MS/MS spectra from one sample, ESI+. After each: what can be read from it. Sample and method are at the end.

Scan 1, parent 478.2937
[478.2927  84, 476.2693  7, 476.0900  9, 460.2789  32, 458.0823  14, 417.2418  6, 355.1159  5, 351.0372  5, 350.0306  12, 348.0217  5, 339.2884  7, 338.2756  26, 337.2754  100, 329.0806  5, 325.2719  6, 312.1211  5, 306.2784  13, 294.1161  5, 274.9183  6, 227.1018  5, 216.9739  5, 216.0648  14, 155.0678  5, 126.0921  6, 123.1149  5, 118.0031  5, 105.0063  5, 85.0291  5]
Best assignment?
Fragments are those of a lysophosphatidylethanolamine. Mass fits LPE 18:2, C23H44NO7P, as [M+H]+. Eluted at 5.7 min.
Peak assignments: 478.2927 C23H45NO7P+ (precursor); 460.2789 C23H43NO6P+ (H2O lost); 417.2418 C21H38O6P+ (C2H7NO lost); 339.2884 C21H39O3+; 337.2754 C21H37O3+; 325.2719 C20H37O3+; 312.1211 C11H23NO7P+; 306.2784 C20H36NO+; 126.0921 C7H12NO+; 85.0291 C4H5O2+

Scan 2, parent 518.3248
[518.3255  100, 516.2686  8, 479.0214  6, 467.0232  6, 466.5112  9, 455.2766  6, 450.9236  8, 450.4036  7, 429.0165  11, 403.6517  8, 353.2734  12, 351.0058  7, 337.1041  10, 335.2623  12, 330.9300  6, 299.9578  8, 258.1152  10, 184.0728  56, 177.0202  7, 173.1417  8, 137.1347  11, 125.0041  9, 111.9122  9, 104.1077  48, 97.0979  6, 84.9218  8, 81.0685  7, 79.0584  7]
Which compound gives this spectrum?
Level 3: LPC 18:3 | C26H48NO7P | [M+H]+. Eluted at 5.5 min.
Peak assignments: 518.3255 C26H49NO7P+ (precursor); 184.0728 C5H15NO4P+; 104.1077 C5H14NO+

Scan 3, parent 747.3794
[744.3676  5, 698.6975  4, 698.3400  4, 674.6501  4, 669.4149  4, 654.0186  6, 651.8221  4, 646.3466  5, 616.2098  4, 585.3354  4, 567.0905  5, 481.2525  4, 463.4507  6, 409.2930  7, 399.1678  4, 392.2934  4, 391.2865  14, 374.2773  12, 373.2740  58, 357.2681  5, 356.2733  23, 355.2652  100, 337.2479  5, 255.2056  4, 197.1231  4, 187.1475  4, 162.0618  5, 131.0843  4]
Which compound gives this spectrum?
Likely formula C36H58O16 ([M+H]+, ion C36H59O16+). Eluted at 3.9 min.
Possible structures for C36H58O16 [M+H]+ (probability): CC(CCC(=O)O)C1CCC2C3C(O)CC4CC(OC5OC(C(=O)O)C(OC6OC(CO)C(O)C(O)C6O)C(O)C5O)CCC4(C)C3CC(O)C12C (in silico) (9%); CC(CCC(=O)O)C1CCC2C3C(O)CC4CC(OC5OC(C(=O)O)C(O)C(OC6OC(CO)C(O)C(O)C6O)C5O)CCC4(C)C3CC(O)C12C (in silico) (7%); none of these (84%)
Peak assignments: 409.2930 C24H41O5+; 399.1678 C19H27O9+; 391.2865 C24H39O4+; 373.2740 C24H37O3+; 355.2652 C24H35O2+

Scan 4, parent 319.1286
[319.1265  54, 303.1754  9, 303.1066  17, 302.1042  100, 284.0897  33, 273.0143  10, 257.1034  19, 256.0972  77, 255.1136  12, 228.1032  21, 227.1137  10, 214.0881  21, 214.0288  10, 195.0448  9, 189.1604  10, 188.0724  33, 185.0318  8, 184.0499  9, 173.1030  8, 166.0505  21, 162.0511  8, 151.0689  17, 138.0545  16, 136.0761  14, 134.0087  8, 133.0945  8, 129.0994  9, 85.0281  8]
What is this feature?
The ion is C16H19N2O5+. Eluted at 3.2 min.
Peak assignments: 319.1265 C16H19N2O5+ (precursor); 302.1042 C16H16NO5+ (NH3 lost); 284.0897 C16H14NO4+ (H2O + NH3 lost); 256.0972 C15H14NO3+ (CH5NO2 lost); 255.1136 C15H15N2O2+ (CH2O2 + H2O lost); 228.1032 C14H14NO2+ (C2H5NO3 lost); 214.0881 C13H12NO2+; 195.0448 C13H7O2+; 166.0505 C8H8NO3+; 138.0545 C7H8NO2+; 136.0761 C8H10NO+; 134.0087 C3H4NO5+; 85.0281 C4H5O2+

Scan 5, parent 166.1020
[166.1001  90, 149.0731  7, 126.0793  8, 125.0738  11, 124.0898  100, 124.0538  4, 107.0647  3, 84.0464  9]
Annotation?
No annotation. Eluted at 7.8 min.

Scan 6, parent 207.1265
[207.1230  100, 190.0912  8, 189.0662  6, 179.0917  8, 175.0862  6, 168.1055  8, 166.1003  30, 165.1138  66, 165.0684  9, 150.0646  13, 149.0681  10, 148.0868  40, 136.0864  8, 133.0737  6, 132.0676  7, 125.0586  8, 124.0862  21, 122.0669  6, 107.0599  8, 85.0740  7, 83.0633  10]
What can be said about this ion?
The ion is C10H15N4O+. Eluted at 9.9 min.
Peak assignments: 207.1230 C10H15N4O+ (precursor); 179.0917 C8H11N4O+ (C2H4 lost); 165.1138 C8H13N4+ (C2H2O lost); 148.0868 C8H10N3+ (C2H5NO lost); 136.0864 C7H10N3+ (C3H5NO lost); 124.0862 C6H10N3+ (C4H5NO lost); 107.0599 C6H7N2+

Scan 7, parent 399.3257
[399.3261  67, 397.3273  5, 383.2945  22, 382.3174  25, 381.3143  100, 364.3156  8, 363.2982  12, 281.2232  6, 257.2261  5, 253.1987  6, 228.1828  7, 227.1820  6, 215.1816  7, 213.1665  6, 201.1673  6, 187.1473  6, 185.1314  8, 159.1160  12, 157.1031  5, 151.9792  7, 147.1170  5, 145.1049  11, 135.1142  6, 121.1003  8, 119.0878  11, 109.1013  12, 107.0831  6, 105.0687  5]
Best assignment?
The ion is C27H43O2+. Class: Steroids and steroid derivatives. Eluted at 4.7 min.
Possible structures (probability): Calcitriol, C=C1C(=CC=C2CCCC3(C)C2CCC3C(C)CCCC(C)(C)O)CC(O)CC1O as [M+H-H2O]+ (10%); Secalciferol, C=C1CCC(O)CC1=CC=C1CCCC2(C)C1CCC2C(C)CCC(O)C(C)(C)O as [M+H-H2O]+ (10%); C=C1C(=CC=C2C=CCC3(C)C2CCC3C(C)CCCC(C)(C)O)CCCC1O as [M+H]+ (6%); Tacalcitol, C=C1C(=CC=C2CCCC3(C)C2CCC3C(C)CCC(O)C(C)C)CC(O)CC1O as [M+H-H2O]+ (5%); none of these (69%)
Peak assignments: 399.3261 C27H43O2+ (precursor); 383.2945 C26H39O2+ (CH4 lost); 381.3143 C27H41O+ (H2O lost); 257.2261 C19H29+; 187.1473 C14H19+; 185.1314 C14H17+; 159.1160 C12H15+; 147.1170 C11H15+; 121.1003 C9H13+; 109.1013 C8H13+; 105.0687 C8H9+

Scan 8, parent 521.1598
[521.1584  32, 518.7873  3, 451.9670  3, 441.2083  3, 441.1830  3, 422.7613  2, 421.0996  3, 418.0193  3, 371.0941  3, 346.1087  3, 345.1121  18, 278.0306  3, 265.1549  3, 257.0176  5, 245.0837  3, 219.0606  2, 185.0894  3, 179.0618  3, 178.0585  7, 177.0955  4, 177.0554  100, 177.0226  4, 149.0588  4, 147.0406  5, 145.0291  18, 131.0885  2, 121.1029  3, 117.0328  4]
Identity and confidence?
Likely formula C24H28N2O9S ([M+H]+, ion C24H29N2O9S+). Class: Cinnamic acids and derivatives. Eluted at 3.1 min.
Possible structures for C24H28N2O9S [M+H]+ (probability): COc1cc(C=CC(=O)NCCCCNC(=O)C=Cc2ccc(OS(=O)(=O)O)c(OC)c2)ccc1O (in silico) (14%); none of these (86%)
Peak assignments: 521.1584 C24H29N2O9S+ (precursor); 177.0955 C8H17O2S+; 177.0554 C10H9O3+; 147.0406 C4H7N2O4+; 145.0291 C9H5O2+; 117.0328 C8H5O+

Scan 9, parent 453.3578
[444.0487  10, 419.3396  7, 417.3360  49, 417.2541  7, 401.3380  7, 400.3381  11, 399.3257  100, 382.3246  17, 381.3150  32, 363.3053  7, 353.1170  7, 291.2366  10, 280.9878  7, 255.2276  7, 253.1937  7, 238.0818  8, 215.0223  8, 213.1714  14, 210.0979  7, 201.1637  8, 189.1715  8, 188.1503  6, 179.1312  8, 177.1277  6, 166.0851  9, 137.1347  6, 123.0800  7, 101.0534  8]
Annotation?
The ion is C27H49O5+. Eluted at 4.6 min.
Peak assignments: 417.3360 C27H45O3+ (2 H2O lost); 399.3257 C27H43O2+ (3 H2O lost); 381.3150 C27H41O+ (H8O4 lost); 363.3053 C27H39+ (H10O5 lost); 201.1637 C15H21+; 177.1277 C12H17O+; 123.0800 C8H11O+

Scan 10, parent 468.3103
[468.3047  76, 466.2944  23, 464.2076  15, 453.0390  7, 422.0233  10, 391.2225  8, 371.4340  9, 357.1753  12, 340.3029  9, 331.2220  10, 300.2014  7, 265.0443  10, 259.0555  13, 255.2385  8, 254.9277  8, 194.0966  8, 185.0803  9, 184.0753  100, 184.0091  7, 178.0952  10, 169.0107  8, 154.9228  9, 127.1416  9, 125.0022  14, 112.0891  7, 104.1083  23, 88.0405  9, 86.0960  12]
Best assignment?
Lipid: LPC 14:0 (C22H46NO7P, [M+H]+). Eluted at 5.5 min.
Peak assignments: 468.3047 C22H47NO7P+ (precursor); 391.2225 C19H36O6P+ (C3H11NO lost); 194.0966 C14H12N+; 184.0753 C12H10NO+; 104.1083 C5H14NO+; 88.0405 C3H6NO2+; 86.0960 C5H12N+

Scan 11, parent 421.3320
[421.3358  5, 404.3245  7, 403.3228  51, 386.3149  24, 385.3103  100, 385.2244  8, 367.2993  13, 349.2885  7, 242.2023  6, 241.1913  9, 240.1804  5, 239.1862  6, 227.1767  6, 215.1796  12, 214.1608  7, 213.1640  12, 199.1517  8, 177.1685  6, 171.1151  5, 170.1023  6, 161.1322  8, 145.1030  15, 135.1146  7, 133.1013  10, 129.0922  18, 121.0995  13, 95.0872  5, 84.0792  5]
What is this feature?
The ion is C26H45O4+. Eluted at 4.4 min.
Peak assignments: 421.3358 C26H45O4+ (precursor); 403.3228 C26H43O3+ (H2O lost); 385.3103 C26H41O2+ (2 H2O lost); 367.2993 C26H39O+ (3 H2O lost); 349.2885 C26H37+ (H8O4 lost); 215.1796 C16H23+; 213.1640 C16H21+; 161.1322 C12H17+; 133.1013 C10H13+; 129.0922 C7H13O2+

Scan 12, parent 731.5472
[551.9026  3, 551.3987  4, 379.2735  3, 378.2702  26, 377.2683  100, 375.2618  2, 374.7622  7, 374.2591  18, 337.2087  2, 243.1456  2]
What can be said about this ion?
The ion is C42H76NaO8+. Eluted at 6.7 min.

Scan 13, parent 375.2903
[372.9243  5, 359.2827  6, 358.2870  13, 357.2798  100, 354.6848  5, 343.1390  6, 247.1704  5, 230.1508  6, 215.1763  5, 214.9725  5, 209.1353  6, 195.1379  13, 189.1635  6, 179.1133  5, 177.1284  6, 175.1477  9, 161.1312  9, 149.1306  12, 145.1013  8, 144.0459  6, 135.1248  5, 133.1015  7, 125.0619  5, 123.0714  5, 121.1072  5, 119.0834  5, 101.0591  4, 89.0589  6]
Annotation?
The ion is C24H39O3+. Class: Steroids and steroid derivatives. Eluted at 5.2 min.
Peak assignments: 357.2798 C24H37O2+ (H2O lost); 247.1704 C16H23O2+; 195.1379 C12H19O2+; 189.1635 C14H21+; 177.1284 C12H17O+; 175.1477 C13H19+; 145.1013 C11H13+; 133.1015 C10H13+; 101.0591 C5H9O2+

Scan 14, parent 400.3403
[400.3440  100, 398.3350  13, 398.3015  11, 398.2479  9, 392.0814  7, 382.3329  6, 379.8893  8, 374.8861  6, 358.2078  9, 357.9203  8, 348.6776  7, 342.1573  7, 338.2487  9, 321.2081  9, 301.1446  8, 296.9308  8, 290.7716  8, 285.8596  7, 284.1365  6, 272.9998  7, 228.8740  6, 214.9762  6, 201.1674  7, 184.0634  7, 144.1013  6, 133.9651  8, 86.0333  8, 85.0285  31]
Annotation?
Fragments are those of a acylcarnitine. Mass fits CAR 16:0, C23H45NO4, as [M+H]+. The spectrum gives chain length, not branching or attachment site. Eluted at 6.3 min.
Peak assignments: 400.3440 C23H46NO4+ (precursor); 382.3329 C23H44NO3+ (H2O lost); 144.1013 C7H14NO2+; 85.0285 C4H5O2+

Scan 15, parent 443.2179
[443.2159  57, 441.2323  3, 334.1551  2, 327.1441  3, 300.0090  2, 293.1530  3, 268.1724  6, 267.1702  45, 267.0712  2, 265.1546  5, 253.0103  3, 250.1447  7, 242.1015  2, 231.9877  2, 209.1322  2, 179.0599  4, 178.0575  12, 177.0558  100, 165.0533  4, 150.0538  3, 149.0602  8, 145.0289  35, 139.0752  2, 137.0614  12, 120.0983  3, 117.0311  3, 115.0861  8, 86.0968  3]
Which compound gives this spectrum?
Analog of Diferuloyl putrescine (COc1cc(C=CC(=O)NCCCCNC(=O)C=Cc2ccc(O)c(OC)c2)ccc1O); mass difference +2.0157, +H2. Likely C24H30N2O6, observed as [M+H]+. The formula is firmer than the structure. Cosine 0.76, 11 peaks. Eluted at 3.3 min.
Peak assignments: 443.2159 C24H31N2O6+ (precursor); 293.1530 C20H21O2+; 267.1702 C14H23N2O3+; 265.1546 C14H21N2O3+; 250.1447 C14H20NO3+; 177.0558 C10H9O3+; 149.0602 C9H9O2+; 145.0289 C9H5O2+; 115.0861 C5H11N2O+

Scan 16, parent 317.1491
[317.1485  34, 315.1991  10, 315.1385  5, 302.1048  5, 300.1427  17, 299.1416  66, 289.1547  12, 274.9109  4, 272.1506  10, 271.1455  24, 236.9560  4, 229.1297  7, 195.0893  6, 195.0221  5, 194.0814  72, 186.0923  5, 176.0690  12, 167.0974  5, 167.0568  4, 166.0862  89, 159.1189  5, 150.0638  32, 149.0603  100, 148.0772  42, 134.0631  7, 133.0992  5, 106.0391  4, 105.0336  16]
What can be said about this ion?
The ion is C17H21N2O4+. Eluted at 3.2 min.
Peak assignments: 317.1485 C17H21N2O4+ (precursor); 299.1416 C17H19N2O3+ (H2O lost); 289.1547 C16H21N2O3+ (CO lost); 271.1455 C16H19N2O2+ (CH2O2 lost); 194.0814 C10H12NO3+; 186.0923 C12H12NO+; 166.0862 C9H12NO2+; 149.0603 C9H9O2+; 105.0336 C7H5O+

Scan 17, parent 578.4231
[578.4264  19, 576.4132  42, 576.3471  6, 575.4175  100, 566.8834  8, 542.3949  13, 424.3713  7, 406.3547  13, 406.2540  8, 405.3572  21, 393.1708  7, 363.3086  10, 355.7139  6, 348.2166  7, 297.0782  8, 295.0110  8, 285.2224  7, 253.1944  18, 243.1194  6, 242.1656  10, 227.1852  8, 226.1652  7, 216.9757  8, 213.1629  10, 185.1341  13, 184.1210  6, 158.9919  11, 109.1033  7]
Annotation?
Unassigned. Eluted at 6.6 min.

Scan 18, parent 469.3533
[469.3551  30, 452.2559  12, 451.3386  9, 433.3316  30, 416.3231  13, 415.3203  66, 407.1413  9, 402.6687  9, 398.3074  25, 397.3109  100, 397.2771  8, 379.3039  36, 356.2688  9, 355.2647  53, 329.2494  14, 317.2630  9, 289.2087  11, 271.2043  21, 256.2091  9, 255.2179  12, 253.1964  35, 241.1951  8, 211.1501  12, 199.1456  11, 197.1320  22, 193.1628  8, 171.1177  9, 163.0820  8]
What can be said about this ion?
The ion is C27H49O6+. Eluted at 4.0 min.
Peak assignments: 469.3551 C27H49O6+ (precursor); 451.3386 C27H47O5+ (H2O lost); 433.3316 C27H45O4+ (2 H2O lost); 415.3203 C27H43O3+ (3 H2O lost); 397.3109 C27H41O2+ (H8O4 lost); 379.3039 C20H43O6+ (C7H6 lost); 355.2647 C24H35O2+; 253.1964 C19H25+; 241.1951 C18H25+; 197.1320 C15H17+; 171.1177 C13H15+

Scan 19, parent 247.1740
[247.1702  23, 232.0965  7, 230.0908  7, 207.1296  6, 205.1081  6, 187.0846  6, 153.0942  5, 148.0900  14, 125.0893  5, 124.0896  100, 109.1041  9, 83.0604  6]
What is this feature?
No confident match or formula. Eluted at 8.1 min.

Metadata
Organism: Homo sapiens
Acquired on: impact
Sample metadata: material: feces; clinical group: healthy; time: day 18; method: C18 reverse phase, ESI positive, Maxis Impact HD; extract: ethanol-water (9:1)
Project: Malawi Legume Study
Keywords: Stool, metabolomics
